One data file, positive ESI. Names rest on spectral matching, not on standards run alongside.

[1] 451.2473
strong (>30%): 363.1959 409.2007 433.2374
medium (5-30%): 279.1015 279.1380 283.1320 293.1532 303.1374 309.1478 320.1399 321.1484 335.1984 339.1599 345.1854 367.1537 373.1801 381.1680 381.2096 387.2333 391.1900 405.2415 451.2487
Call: Peaks explained: 433.2374 C28H33O4+, 409.2007 C25H29O5+, 363.1959 C24H27O3+. Composition C28H35O5+; not identified further. Estimated probability 0.98. tR 5.7 min.

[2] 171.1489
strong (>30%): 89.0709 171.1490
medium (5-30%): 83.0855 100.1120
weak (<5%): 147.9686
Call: Peaks explained: 100.1120 C6H14N+, 89.0709 C3H9N2O+, 83.0855 C6H11+. Likely formula C9H18N2O ([M+H]+, ion C9H19N2O+). Estimated probability 0.98. tR 7.2 min.
Structure candidates for C9H18N2O [M+H]+, most likely first: 1-Cyclohexyl-3-ethylurea, CCNC(=O)NC1CCCCC1 (0.24) | 2-amino-N-cyclohexylpropanamide, CC(N)C(=O)NC1CCCCC1 (0.07) | none of these (0.69)

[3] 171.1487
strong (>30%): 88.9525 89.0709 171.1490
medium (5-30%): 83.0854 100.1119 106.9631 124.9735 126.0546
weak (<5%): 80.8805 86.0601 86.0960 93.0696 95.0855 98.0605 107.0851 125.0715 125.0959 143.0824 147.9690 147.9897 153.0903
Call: Likely formula C9H18N2O ([M+H]+, ion C9H19N2O+). Estimated probability 0.95. tR 3.7 min.
Structure candidates for C9H18N2O [M+H]+, most likely first: 2-amino-N-cyclohexylpropanamide, CC(N)C(=O)NC1CCCCC1 (0.14) | 1-Cyclohexyl-3-ethylurea, CCNC(=O)NC1CCCCC1 (0.06) | none of these (0.80)

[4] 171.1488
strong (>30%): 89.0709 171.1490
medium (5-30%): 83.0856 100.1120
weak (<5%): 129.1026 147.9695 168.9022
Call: Main product ions: 100.1120 C6H14N+, 89.0709 C3H9N2O+, 83.0856 C6H11+. Likely formula C9H18N2O ([M+H]+, ion C9H19N2O+). Estimated probability 0.98. tR 7.4 min.
Structure candidates for C9H18N2O [M+H]+, most likely first: 1-Cyclohexyl-3-ethylurea, CCNC(=O)NC1CCCCC1 (0.24) | 2-amino-N-cyclohexylpropanamide, CC(N)C(=O)NC1CCCCC1 (0.07) | none of these (0.69)

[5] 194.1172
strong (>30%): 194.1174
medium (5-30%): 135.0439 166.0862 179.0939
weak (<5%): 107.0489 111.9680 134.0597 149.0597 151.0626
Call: Fragment formulas: 166.0862 C9H12NO2+, 135.0439 C8H7O2+, 107.0489 C7H7O+. Composition C11H16NO2+; not identified further. Estimated probability 1.00. tR 4.3 min.
Structure candidates, most likely first: Ethyl 4-(dimethylamino)benzoate, CCOC(=O)c1ccc(N(C)C)cc1 as [M+H]+ (0.24) | 2-ethoxy-4-[1-hydroxy-2-(methylamino)ethyl]phenol, CCOc1cc(C(O)CNC)ccc1O as [M+H-H2O]+ (0.07) | none of these (0.69)

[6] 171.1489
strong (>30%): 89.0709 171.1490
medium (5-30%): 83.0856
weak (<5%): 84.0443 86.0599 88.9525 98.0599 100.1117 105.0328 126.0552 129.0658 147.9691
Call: Peaks explained: 100.1117 C6H14N+, 89.0709 C3H9N2O+, 83.0856 C6H11+. Likely formula C9H18N2O ([M+H]+, ion C9H19N2O+). Estimated probability 0.93. tR 6.2 min.
Structure candidates for C9H18N2O [M+H]+, most likely first: 2-amino-N-cyclohexylpropanamide, CC(N)C(=O)NC1CCCCC1 (0.08) | 2-(methylamino)-N-(1-methylcyclopentyl)acetamide, CNCC(=O)NC1(C)CCCC1 (0.04) | 1-Cyclohexyl-3-ethylurea, CCNC(=O)NC1CCCCC1 (0.04) | none of these (0.84)

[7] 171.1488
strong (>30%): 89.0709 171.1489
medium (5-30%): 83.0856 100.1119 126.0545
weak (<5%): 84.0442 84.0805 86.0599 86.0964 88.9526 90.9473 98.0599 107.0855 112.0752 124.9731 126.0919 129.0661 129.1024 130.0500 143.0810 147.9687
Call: Fragment formulas: 100.1119 C6H14N+, 89.0709 C3H9N2O+, 86.0599 C4H8NO+, 83.0856 C6H11+. Likely formula C9H18N2O ([M+H]+, ion C9H19N2O+). Estimated probability 0.92. tR 5.9 min.
Structure candidates for C9H18N2O [M+H]+, most likely first: 2-amino-N-cyclohexylpropanamide, CC(N)C(=O)NC1CCCCC1 (0.13) | 1-Cyclohexyl-3-ethylurea, CCNC(=O)NC1CCCCC1 (0.06) | none of these (0.81)

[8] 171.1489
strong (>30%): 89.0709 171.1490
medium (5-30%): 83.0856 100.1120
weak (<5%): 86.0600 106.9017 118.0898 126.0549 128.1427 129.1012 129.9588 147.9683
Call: Main product ions: 100.1120 C6H14N+, 89.0709 C3H9N2O+. Likely formula C9H18N2O ([M+H]+, ion C9H19N2O+). Estimated probability 0.98. tR 6.9 min.
Structure candidates for C9H18N2O [M+H]+, most likely first: 1-Cyclohexyl-3-ethylurea, CCNC(=O)NC1CCCCC1 (0.24) | 2-amino-N-cyclohexylpropanamide, CC(N)C(=O)NC1CCCCC1 (0.07) | none of these (0.69)

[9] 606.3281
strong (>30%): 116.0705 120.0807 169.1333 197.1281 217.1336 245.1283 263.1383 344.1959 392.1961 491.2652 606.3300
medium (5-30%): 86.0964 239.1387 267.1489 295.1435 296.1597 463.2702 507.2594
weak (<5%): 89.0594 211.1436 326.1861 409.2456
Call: Main product ions: 245.1283 C14H17N2O2+, 217.1336 C13H17N2O+, 197.1281 C10H17N2O2+, 169.1333 C9H17N2O+, 120.0807 C8H10N+, 116.0705 C5H10NO2+. Likely formula C33H43N5O6 ([M+H]+, ion C33H44N5O6+). Estimated probability 1.00. tR 2.9 min.
Structure candidates for C33H43N5O6 [M+H]+, most likely first: CC(C)C(N)C(=O)N1CCCC1C(=O)NC(Cc1ccccc1)C(=O)NC(Cc1ccccc1)C(=O)N1CCCC1C(=O)O (in silico) (0.22) | none of these (0.78)

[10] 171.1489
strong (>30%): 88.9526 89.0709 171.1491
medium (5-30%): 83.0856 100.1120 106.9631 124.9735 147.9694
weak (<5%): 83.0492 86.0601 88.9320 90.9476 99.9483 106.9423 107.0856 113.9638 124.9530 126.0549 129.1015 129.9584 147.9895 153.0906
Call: Peaks explained: 89.0709 C3H9N2O+, 83.0856 C6H11+. Likely formula C9H18N2O ([M+H]+, ion C9H19N2O+). Estimated probability 0.94. tR 4.2 min.
Structure candidates for C9H18N2O [M+H]+, most likely first: 2-amino-N-cyclohexylpropanamide, CC(N)C(=O)NC1CCCCC1 (0.14) | 1-Cyclohexyl-3-ethylurea, CCNC(=O)NC1CCCCC1 (0.06) | none of these (0.80)

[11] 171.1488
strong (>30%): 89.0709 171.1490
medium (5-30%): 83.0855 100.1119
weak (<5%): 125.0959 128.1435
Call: Fragment formulas: 100.1119 C6H14N+, 89.0709 C3H9N2O+. Likely formula C9H18N2O ([M+H]+, ion C9H19N2O+). Estimated probability 0.98. tR 7.3 min.
Structure candidates for C9H18N2O [M+H]+, most likely first: 1-Cyclohexyl-3-ethylurea, CCNC(=O)NC1CCCCC1 (0.24) | 2-amino-N-cyclohexylpropanamide, CC(N)C(=O)NC1CCCCC1 (0.07) | none of these (0.69)

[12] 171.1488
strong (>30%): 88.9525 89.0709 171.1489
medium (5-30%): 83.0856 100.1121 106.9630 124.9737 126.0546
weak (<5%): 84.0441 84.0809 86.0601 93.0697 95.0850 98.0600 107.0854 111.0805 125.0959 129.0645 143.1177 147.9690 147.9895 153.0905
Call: Peaks explained: 89.0709 C3H9N2O+, 83.0856 C6H11+. Likely formula C9H18N2O ([M+H]+, ion C9H19N2O+). Estimated probability 0.95. tR 3.0 min.
Structure candidates for C9H18N2O [M+H]+, most likely first: 2-amino-N-cyclohexylpropanamide, CC(N)C(=O)NC1CCCCC1 (0.14) | 1-Cyclohexyl-3-ethylurea, CCNC(=O)NC1CCCCC1 (0.06) | none of these (0.80)

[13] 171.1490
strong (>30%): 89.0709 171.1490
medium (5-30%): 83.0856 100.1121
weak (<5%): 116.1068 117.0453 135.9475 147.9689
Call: Fragments: 100.1121 C6H14N+, 89.0709 C3H9N2O+. Likely formula C9H18N2O ([M+H]+, ion C9H19N2O+). Estimated probability 0.98. tR 7.5 min.
Structure candidates for C9H18N2O [M+H]+, most likely first: 1-Cyclohexyl-3-ethylurea, CCNC(=O)NC1CCCCC1 (0.24) | 2-amino-N-cyclohexylpropanamide, CC(N)C(=O)NC1CCCCC1 (0.07) | none of these (0.69)

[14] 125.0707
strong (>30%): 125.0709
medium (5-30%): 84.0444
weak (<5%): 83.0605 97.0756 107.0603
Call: Fragment formulas: 107.0603 C6H7N2+, 84.0444 C4H6NO+, 83.0605 C4H7N2+. Composition C6H9N2O+; not identified further. Estimated probability 1.00. tR 7.5 min.

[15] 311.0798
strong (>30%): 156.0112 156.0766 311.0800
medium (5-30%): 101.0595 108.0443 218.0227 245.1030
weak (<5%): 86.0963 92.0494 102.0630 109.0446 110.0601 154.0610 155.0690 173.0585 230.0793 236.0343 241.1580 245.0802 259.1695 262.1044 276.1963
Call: Fragments: 156.0766 C6H10N3O2+, 156.0112 C6H6NO2S+, 108.0443 C6H6NO+. Neutral formula C12H14N4O4S ([M+H]+); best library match Sulfadimethoxine, SMILES COc1cc(NS(=O)(=O)c2ccc(N)cc2)nc(OC)n1. Ambiguous: Sulfadoxine (COc1ncnc(NS(=O)(=O)c2ccc(N)cc2)c1OC) fits too. tR 3.0 min.

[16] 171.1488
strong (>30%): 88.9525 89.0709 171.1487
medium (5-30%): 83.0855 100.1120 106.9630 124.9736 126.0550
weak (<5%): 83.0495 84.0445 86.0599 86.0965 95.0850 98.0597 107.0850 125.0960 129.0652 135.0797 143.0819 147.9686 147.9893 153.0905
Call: Peaks explained: 100.1120 C6H14N+, 89.0709 C3H9N2O+, 83.0855 C6H11+. Likely formula C9H18N2O ([M+H]+, ion C9H19N2O+). Estimated probability 0.95. tR 3.5 min.
Structure candidates for C9H18N2O [M+H]+, most likely first: 2-amino-N-cyclohexylpropanamide, CC(N)C(=O)NC1CCCCC1 (0.14) | 1-Cyclohexyl-3-ethylurea, CCNC(=O)NC1CCCCC1 (0.06) | none of these (0.80)

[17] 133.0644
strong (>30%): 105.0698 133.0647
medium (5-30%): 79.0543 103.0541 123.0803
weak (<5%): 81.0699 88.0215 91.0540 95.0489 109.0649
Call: Assigned ions: 105.0698 C8H9+, 103.0541 C8H7+, 79.0543 C6H7+. Composition C9H9O+; not identified further. May be an in-source fragment. Estimated probability 1.00. tR 5.1 min.

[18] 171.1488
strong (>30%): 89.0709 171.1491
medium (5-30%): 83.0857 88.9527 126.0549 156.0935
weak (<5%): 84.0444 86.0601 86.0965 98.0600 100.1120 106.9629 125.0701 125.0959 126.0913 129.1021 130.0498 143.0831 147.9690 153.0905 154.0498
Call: Peaks explained: 100.1120 C6H14N+, 89.0709 C3H9N2O+, 86.0601 C4H8NO+, 83.0857 C6H11+. Likely formula C9H18N2O ([M+H]+, ion C9H19N2O+). Estimated probability 0.92. tR 5.8 min.
Structure candidates for C9H18N2O [M+H]+, most likely first: 2-amino-N-cyclohexylpropanamide, CC(N)C(=O)NC1CCCCC1 (0.13) | 1-Cyclohexyl-3-ethylurea, CCNC(=O)NC1CCCCC1 (0.06) | none of these (0.81)

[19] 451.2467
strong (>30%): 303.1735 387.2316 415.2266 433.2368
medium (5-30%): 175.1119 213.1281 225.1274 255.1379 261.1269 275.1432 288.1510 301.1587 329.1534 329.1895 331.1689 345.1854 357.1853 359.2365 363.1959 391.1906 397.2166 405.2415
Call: Main product ions: 433.2368 C28H33O4+, 415.2266 C28H31O3+, 387.2316 C27H31O2+. Composition C28H35O5+; not identified further. Estimated probability 0.96. tR 5.9 min.

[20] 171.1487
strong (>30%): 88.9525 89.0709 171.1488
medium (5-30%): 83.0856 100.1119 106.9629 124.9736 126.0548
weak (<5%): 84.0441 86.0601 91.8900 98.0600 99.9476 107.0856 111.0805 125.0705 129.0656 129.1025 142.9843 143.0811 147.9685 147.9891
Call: Peaks explained: 100.1119 C6H14N+, 89.0709 C3H9N2O+, 86.0601 C4H8NO+, 83.0856 C6H11+. Likely formula C9H18N2O ([M+H]+, ion C9H19N2O+). Estimated probability 0.95. tR 3.6 min.
Structure candidates for C9H18N2O [M+H]+, most likely first: 2-amino-N-cyclohexylpropanamide, CC(N)C(=O)NC1CCCCC1 (0.14) | 1-Cyclohexyl-3-ethylurea, CCNC(=O)NC1CCCCC1 (0.06) | none of these (0.80)

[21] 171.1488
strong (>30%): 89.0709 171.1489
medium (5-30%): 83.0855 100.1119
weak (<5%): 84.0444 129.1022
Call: Peaks explained: 100.1119 C6H14N+, 89.0709 C3H9N2O+. Likely formula C9H18N2O ([M+H]+, ion C9H19N2O+). Estimated probability 0.98. tR 7.0 min.
Structure candidates for C9H18N2O [M+H]+, most likely first: 1-Cyclohexyl-3-ethylurea, CCNC(=O)NC1CCCCC1 (0.24) | 2-amino-N-cyclohexylpropanamide, CC(N)C(=O)NC1CCCCC1 (0.07) | none of these (0.69)

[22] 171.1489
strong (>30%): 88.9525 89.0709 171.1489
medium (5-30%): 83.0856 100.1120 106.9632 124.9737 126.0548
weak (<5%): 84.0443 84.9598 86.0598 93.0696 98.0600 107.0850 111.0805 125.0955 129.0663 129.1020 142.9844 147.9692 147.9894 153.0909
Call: Assigned ions: 89.0709 C3H9N2O+, 83.0856 C6H11+. Likely formula C9H18N2O ([M+H]+, ion C9H19N2O+). Estimated probability 0.95. tR 3.4 min.
Structure candidates for C9H18N2O [M+H]+, most likely first: 2-amino-N-cyclohexylpropanamide, CC(N)C(=O)NC1CCCCC1 (0.14) | 1-Cyclohexyl-3-ethylurea, CCNC(=O)NC1CCCCC1 (0.06) | none of these (0.80)

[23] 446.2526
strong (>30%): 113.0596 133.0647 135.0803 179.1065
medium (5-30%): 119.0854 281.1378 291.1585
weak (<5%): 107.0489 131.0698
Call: Fragments: 179.1065 C11H15O2+, 113.0596 C6H9O2+. Composition C25H36NO6+; not identified further. Estimated probability 0.95. tR 4.9 min.

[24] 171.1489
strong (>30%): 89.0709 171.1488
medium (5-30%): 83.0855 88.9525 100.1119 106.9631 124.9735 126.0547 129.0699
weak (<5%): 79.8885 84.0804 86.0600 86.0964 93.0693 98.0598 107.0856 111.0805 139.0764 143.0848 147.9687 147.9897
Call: Peaks explained: 100.1119 C6H14N+, 89.0709 C3H9N2O+, 83.0855 C6H11+. Likely formula C9H18N2O ([M+H]+, ion C9H19N2O+). Estimated probability 0.94. tR 3.2 min.
Structure candidates for C9H18N2O [M+H]+, most likely first: 2-amino-N-cyclohexylpropanamide, CC(N)C(=O)NC1CCCCC1 (0.14) | 1-Cyclohexyl-3-ethylurea, CCNC(=O)NC1CCCCC1 (0.06) | none of these (0.80)

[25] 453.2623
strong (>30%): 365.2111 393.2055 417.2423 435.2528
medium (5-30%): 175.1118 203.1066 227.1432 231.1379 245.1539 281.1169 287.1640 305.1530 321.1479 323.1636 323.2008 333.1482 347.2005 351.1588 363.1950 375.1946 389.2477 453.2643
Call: Assigned ions: 435.2528 C28H35O4+, 417.2423 C28H33O3+, 393.2055 C25H29O4+, 365.2111 C24H29O3+, 347.2005 C24H27O2+, 323.1636 C21H23O3+. Composition C28H37O5+; not identified further. Estimated probability 0.99. tR 5.5 min.

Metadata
Species: Homo sapiens
Acquired on: Q Exactive
Study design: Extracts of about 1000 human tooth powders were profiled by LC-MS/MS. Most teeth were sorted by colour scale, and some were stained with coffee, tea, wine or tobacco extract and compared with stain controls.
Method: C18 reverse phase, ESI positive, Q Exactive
Material: tooth powder
Clinical group: no disease reported
Extract: methanol-water (1:1)
Data set: phase2 1000 teeth
Keywords: Teeth, Stains
